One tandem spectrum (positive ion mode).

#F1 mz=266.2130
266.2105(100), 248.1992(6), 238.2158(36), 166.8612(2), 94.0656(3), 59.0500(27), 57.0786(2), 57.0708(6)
Tentative composition C16H28NO2+. Estimated probability 0.86. tR 46.3 min.
Peaks:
  57.0708 = C4H9+
  59.0500 = C3H7O+
  94.0656 = C6H8N+
  238.2158 = C15H28NO+ (loss of CO)
  248.1992 = C16H26NO+ (loss of H2O)
  266.2105 = C16H28NO2+ (precursor)

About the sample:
Sample origin: Streptomyces coelicolor
Acquired on: Diones UltiMate 3000
Preparation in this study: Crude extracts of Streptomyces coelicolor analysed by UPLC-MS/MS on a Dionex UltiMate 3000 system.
Study design: UPLC-MS/MS of crude extracts from Streptomyces coelicolor strains, apparently including mutants named actAB, soxR and 511, 145.
Title: Streptomyces data August 2019
Tags: Streptomyces
